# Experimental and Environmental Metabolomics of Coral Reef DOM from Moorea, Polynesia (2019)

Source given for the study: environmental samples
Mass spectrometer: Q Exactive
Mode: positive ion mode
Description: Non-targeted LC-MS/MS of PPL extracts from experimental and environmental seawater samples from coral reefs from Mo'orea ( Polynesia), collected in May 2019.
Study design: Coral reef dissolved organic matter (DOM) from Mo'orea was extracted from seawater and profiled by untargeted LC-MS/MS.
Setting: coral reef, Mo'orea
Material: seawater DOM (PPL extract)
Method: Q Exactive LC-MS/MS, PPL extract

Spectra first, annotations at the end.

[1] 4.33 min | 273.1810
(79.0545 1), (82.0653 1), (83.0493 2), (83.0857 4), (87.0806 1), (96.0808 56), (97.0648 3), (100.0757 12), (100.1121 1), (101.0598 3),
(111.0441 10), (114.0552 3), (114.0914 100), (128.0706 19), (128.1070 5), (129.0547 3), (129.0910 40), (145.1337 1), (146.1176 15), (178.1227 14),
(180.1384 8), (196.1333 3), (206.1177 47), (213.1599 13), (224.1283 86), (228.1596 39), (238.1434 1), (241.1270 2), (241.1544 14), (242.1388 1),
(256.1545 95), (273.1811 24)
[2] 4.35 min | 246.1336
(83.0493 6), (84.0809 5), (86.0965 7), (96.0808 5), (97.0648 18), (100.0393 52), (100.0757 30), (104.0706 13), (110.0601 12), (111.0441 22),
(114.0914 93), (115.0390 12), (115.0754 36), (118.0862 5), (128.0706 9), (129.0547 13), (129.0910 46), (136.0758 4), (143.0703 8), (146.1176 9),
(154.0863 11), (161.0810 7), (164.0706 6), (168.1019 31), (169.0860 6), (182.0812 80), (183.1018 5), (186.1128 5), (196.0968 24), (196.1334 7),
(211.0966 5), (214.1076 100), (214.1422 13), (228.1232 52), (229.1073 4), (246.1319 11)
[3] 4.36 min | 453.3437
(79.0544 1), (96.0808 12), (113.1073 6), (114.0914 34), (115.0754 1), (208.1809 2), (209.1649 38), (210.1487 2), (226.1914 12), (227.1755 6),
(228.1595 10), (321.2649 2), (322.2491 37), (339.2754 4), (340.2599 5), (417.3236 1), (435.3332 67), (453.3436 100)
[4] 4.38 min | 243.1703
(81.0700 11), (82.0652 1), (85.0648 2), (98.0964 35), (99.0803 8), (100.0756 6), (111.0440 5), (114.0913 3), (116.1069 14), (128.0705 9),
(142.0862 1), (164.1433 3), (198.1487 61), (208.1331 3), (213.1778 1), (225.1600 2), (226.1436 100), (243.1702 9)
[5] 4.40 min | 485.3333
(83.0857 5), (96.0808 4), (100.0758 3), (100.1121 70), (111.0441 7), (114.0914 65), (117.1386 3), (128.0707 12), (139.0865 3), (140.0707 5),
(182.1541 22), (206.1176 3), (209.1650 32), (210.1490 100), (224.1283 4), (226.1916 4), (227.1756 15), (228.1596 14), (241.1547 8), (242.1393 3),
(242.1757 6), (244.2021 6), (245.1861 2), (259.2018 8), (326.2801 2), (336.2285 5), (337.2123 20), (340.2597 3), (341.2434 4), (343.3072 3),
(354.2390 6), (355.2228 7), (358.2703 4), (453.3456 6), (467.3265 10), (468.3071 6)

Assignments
1 (273.1810): Peaks explained: 256.1545 C13H22NO4+, 224.1283 C12H18NO3+, 206.1177 C12H16NO2+, 129.0910 C7H13O2+, 114.0914 C6H12NO+, 96.0808 C6H10N+. Ion C13H25N2O4+, likely [M+H]+ of C13H24N2O4; structure open. Likely class: Fatty Acyls.
Chance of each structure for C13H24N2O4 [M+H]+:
- 19% COC(=O)CCCCCNC(=O)CCCCC(N)=O (in silico)
- 81% not listed
2 (246.1336): Main product ions: 214.1076 C10H16NO4+, 114.0914 C6H12NO+. Ion C11H20NO5+, likely [M+H]+ of C11H19NO5; structure open.
3 (453.3437): The ion is C24H45N4O4+. Likely class: Lactams.
4 (243.1703): Peaks explained: 226.1436 C12H20NO3+, 198.1487 C11H20NO2+, 128.0705 C6H10NO2+, 116.1069 C6H14NO+, 98.0964 C6H12N+, 81.0700 C6H9+. The ion is C12H23N2O3+.
5 (485.3333): Peaks explained: 210.1490 C12H20NO2+, 209.1650 C12H21N2O+, 114.0914 C6H12NO+, 100.1121 C6H14N+. Ion C24H45N4O6+, likely [M+H]+ of C24H44N4O6; structure open.
